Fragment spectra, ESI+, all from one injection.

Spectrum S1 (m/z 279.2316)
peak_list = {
    79.0548: (14, "C6H7+"),
    81.0704: (92, "C6H9+"),
    82.0738: 7,
    83.0861: (14, "C6H11+"),
    85.1017: (26, "C6H13+"),
    91.0547: (10, "C7H7+"),
    93.0703: (21, "C7H9+"),
    95.0860: (100, "C7H11+"),
    96.0893: 9,
    97.0651: (6, "C6H9O+"),
    97.1016: (10, "C7H13+"),
    99.0809: (7, "C6H11O+"),
    105.0702: (7, "C8H9+"),
    107.0859: (22, "C8H11+"),
    109.1015: (49, "C8H13+"),
    113.0964: (29, "C7H13O+"),
    119.0858: (7, "C9H11+"),
    121.1013: 22,
    123.1169: (27, "C9H15+"),
    131.0856: (8, "C10H11+"),
    133.1012: (19, "C10H13+"),
    135.1169: (21, "C10H15+"),
    137.1325: (16, "C10H17+"),
    145.1007: (7, "C11H13+"),
    147.1168: (12, "C11H15+"),
    149.0235: 8,
    149.1324: (13, "C11H17+"),
    151.1481: (8, "C11H19+"),
    153.1274: (11, "C10H17O+"),
    159.1167: 8,
    161.1324: (7, "C12H17+"),
    163.1479: (6, "C12H19+"),
    173.1324: 10,
    243.2106: (9, "C18H27+ (loss of 2 H2O)"),
    261.2209: (17, "C18H29O+ (loss of H2O)"),
    279.2315: (78, "C18H31O2+ precursor")
}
Ion formula C18H31O2+; adduct and structure open. Class: Fatty Acyls. Eluted at 4.5 min.

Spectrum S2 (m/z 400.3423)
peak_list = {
    81.0703: 2,
    88.1127: (4, "C5H14N+"),
    95.0858: 3,
    109.1012: 3,
    152.1068: 2,
    170.1176: 2,
    172.1690: 2,
    184.1329: 4,
    224.2371: 3,
    240.1956: (18, "C14H26NO2+"),
    241.1984: 4,
    242.2477: (44, "C15H32NO+"),
    243.2513: 9,
    258.2062: (100, "C14H28NO3+"),
    259.2095: 16,
    382.3309: 4,
    400.3419: (30, "C23H46NO4+ precursor")
}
Ion formula C23H46NO4+; adduct and structure open. Eluted at 4.5 min.

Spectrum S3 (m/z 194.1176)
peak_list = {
    81.0704: 1,
    89.0602: 4,
    107.0494: (3, "C7H7O+ (loss of C4H9NO)"),
    109.9593: 1,
    113.9639: 7,
    131.9742: 4,
    133.0857: 1,
    135.0441: (49, "C8H7O2+ (loss of C3H9N)"),
    135.1166: 1,
    136.0475: 5,
    138.0658: 1,
    184.0928: 1,
    194.1175: (100, "C11H16NO2+ precursor")
}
Ion formula C11H16NO2+; adduct and structure open. Eluted at 4.5 min.

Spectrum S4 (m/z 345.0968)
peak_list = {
    79.0554: (3, "C6H7+"),
    80.9493: 3,
    81.0712: 4,
    83.0869: 3,
    93.0714: 4,
    95.0505: 1,
    95.0860: (6, "C7H11+"),
    107.0504: (3, "C7H7O+"),
    107.0870: 3,
    109.1015: 5,
    121.1029: 5,
    133.1033: 4,
    135.0817: (2, "C9H11O+"),
    139.1137: 4,
    145.1025: (1, "C11H13+"),
    147.1182: 1,
    163.0388: (10, "C9H7O3+"),
    164.0441: 1,
    167.0339: (27, "C8H7O4+"),
    168.0381: 2,
    193.1253: 3,
    229.0857: (17, "C14H13O3+"),
    230.0928: (4, "C14H14O3+•"),
    257.0569: 2,
    257.0806: (31, "C15H13O4+ (loss of C3H4O3)"),
    258.0844: 6,
    265.2198: 3,
    284.0670: (5, "C16H12O5+•"),
    285.0750: (8, "C16H13O5+ (loss of C2H4O2)"),
    286.0829: 2,
    293.2105: 9,
    303.0867: (6, "C16H15O6+ (loss of C2H2O)"),
    311.2268: 4,
    329.0651: (16, "C17H13O7+ (loss of CH4)"),
    330.0712: 9,
    345.0969: (100, "C18H17O7+ precursor")
}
C18H17O7+; most likely C18H16O7 as [M+H]+. No structure assigned. Eluted at 4.6 min.
Ranked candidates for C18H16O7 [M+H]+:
- COc1cc(O)c2c(=O)c(O)c(-c3ccc(OC)c(OC)c3)oc2c1, p=0.07
- COc1cc(O)c2c(c1)OC(c1ccc(O)cc1)C(OC(C)=O)C2=O, p=0.05
- something else, p=0.88

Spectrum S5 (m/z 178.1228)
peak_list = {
    81.0712: 1,
    88.0221: 3,
    91.0547: (12, "C7H7+ (loss of C4H9NO)"),
    93.0713: 1,
    95.0860: (2, "C7H11+ (loss of C4H5NO)"),
    97.9928: 5,
    98.9852: 1,
    105.0715: 1,
    116.0021: 4,
    119.0493: (40, "C8H7O+ (loss of C3H9N)"),
    119.0868: 1,
    120.0542: 4,
    121.0666: 2,
    128.9526: 1,
    133.0662: 1,
    133.1032: 1,
    137.0980: 1,
    146.9631: 1,
    147.0461: 3,
    155.9747: 5,
    161.1347: 1,
    172.9548: 1,
    178.1225: (100, "C11H16NO+ precursor")
}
Ion formula C11H16NO+; adduct and structure open. Eluted at 4.6 min.

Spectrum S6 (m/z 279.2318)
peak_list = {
    79.0556: 15,
    81.0705: (77, "C6H9+"),
    83.0861: (25, "C6H11+"),
    91.0546: (9, "C7H7+"),
    93.0704: (31, "C7H9+"),
    95.0860: (69, "C7H11+"),
    97.0653: (8, "C6H9O+"),
    97.1027: 10,
    105.0704: (8, "C8H9+"),
    107.0858: (32, "C8H11+"),
    109.1015: (62, "C8H13+"),
    119.0857: (15, "C9H11+"),
    121.1014: 34,
    123.1170: (19, "C9H15+"),
    127.1118: (100, "C8H15O+"),
    128.1152: 10,
    131.0856: (8, "C10H11+"),
    133.0648: (9, "C9H9O+"),
    133.1012: (12, "C10H13+"),
    135.1168: (41, "C10H15+"),
    137.0977: 8,
    137.1324: (14, "C10H17+"),
    145.1031: 8,
    147.1169: (10, "C11H15+"),
    149.0233: 16,
    149.0981: 8,
    149.1325: (19, "C11H17+"),
    153.1273: (13, "C10H17O+"),
    159.1169: 8,
    163.1117: (12, "C11H15O+"),
    233.2265: (14, "C17H29+ (loss of CH2O2)"),
    243.2104: (14, "C18H27+ (loss of 2 H2O)"),
    261.0953: 10,
    261.2208: (29, "C18H29O+ (loss of H2O)"),
    262.2248: 7,
    279.2315: (89, "C18H31O2+ precursor")
}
Ion formula C18H31O2+; adduct and structure open. Class: Fatty Acyls. Eluted at 4.6 min.

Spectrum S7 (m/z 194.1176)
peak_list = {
    81.0705: 1,
    89.0602: 4,
    93.0703: 2,
    95.0858: 1,
    107.0494: (3, "C7H7O+ (loss of C4H9NO)"),
    109.1015: 1,
    109.9590: 1,
    113.9639: 6,
    131.9742: 3,
    135.0441: (48, "C8H7O2+ (loss of C3H9N)"),
    135.1165: 1,
    136.0474: 5,
    138.0658: 2,
    149.9616: 1,
    175.0875: 2,
    184.0932: 6,
    194.1175: (100, "C11H16NO2+ precursor")
}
Ion formula C11H16NO2+; adduct and structure open. Eluted at 4.6 min.

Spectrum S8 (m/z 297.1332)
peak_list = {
    81.0340: 2,
    81.0705: (4, "C6H9+"),
    83.0860: 2,
    93.0703: 2,
    95.0859: (4, "C7H11+"),
    105.0702: 3,
    107.0858: 4,
    109.1014: 3,
    121.1013: 3,
    133.0648: (100, "C9H9O+"),
    134.0681: 12,
    135.1167: 2,
    145.1010: (9, "C11H13+"),
    151.0753: 3,
    186.2215: 13,
    279.1227: 2,
    279.2314: 3,
    297.1322: (3, "C15H21O6+ precursor")
}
C15H21O6+; most likely C15H20O6 as [M+H]+. No structure assigned. Eluted at 4.6 min.

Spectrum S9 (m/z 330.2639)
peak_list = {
    79.0548: (6, "C6H7+"),
    81.0705: (10, "C6H9+"),
    83.0861: (14, "C6H11+"),
    93.0703: (9, "C7H9+"),
    95.0860: (8, "C7H11+"),
    97.1016: (40, "C7H13+"),
    99.0808: (19, "C6H11O+"),
    105.0703: (4, "C8H9+"),
    107.0858: (15, "C8H11+"),
    109.1015: (6, "C8H13+"),
    119.0859: 4,
    121.1013: 5,
    124.0871: 3,
    125.0962: (60, "C8H13O+"),
    126.0995: 7,
    133.1011: (5, "C10H13+"),
    135.0804: (6, "C9H11O+"),
    135.1167: (6, "C10H15+"),
    143.1067: (4, "C8H15O2+"),
    149.0598: (6, "C9H9O2+"),
    149.1324: (4, "C11H17+"),
    151.1118: (14, "C10H15O+"),
    153.0909: (6, "C9H13O2+"),
    161.1324: (10, "C12H17+"),
    163.1117: (5, "C11H15O+"),
    171.1016: (15, "C9H15O3+"),
    179.1430: (9, "C12H19O+"),
    189.1120: (100, "C9H17O4+"),
    190.1154: 11,
    207.1230: 3,
    241.1952: 3,
    259.2055: (5, "C18H27O+ (loss of H9NO3)"),
    277.2160: (59, "C18H29O2+ (loss of 2 H2O + NH3)"),
    278.2193: 15,
    295.2265: (15, "C18H31O3+ (loss of H2O + NH3)"),
    296.2299: 4
}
C18H36NO4+; most likely C18H32O4 as [M+NH4]+. No structure assigned. Class: Fatty Acyls. Eluted at 4.7 min.

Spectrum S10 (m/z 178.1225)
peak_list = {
    79.0556: 1,
    81.0712: 3,
    88.0220: 2,
    91.0557: 12,
    92.0586: 1,
    93.0712: 2,
    95.0870: 3,
    97.9928: 3,
    105.0701: (2, "C8H9+ (loss of C3H7NO)"),
    109.1026: 1,
    116.0021: 3,
    119.0493: (43, "C8H7O+ (loss of C3H9N)"),
    119.0859: (2, "C9H11+ (loss of C2H5NO)"),
    120.0526: 5,
    121.0663: 2,
    121.1027: 1,
    128.9523: 1,
    133.1014: (2, "C10H13+ (loss of CH3NO)"),
    146.9632: 1,
    147.0443: 2,
    155.9747: 5,
    161.0613: 1,
    161.1327: 2,
    172.9546: 1,
    174.9874: 1,
    178.1225: (100, "C11H16NO+ precursor")
}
Ion formula C11H16NO+; adduct and structure open. Eluted at 4.7 min.

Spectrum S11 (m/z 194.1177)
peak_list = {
    81.0704: 1,
    89.0602: 4,
    93.0705: 1,
    95.0861: 1,
    107.0494: (3, "C7H7O+ (loss of C4H9NO)"),
    107.0859: 1,
    109.1014: 1,
    109.9588: 1,
    113.9639: 8,
    131.9743: 4,
    135.0441: (46, "C8H7O2+ (loss of C3H9N)"),
    135.1169: 1,
    136.0473: 5,
    138.0663: 1,
    194.1175: (100, "C11H16NO2+ precursor")
}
Ion formula C11H16NO2+; adduct and structure open. Eluted at 4.7 min.

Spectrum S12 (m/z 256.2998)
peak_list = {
    144.1746: (13, "C9H22N+"),
    145.1780: 1,
    240.0963: 1,
    256.2995: (100, "C17H38N+ precursor")
}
Ion formula C17H38N+; adduct and structure open. Class: Organonitrogen compounds. Eluted at 4.7 min.

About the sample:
Organism listed for the study: Homo sapiens
Instrument: Q Exactive
Preparation in this study: Soil swab extracts analysed by LC-MS/MS on a Q Exactive; injection blanks and an extraction blank included.
Health: post rupture
Setting: pine forest
Material: soil beneath corpse left hip
Treatment: corpse decomposition
Time: 12 days since placement
Dataset: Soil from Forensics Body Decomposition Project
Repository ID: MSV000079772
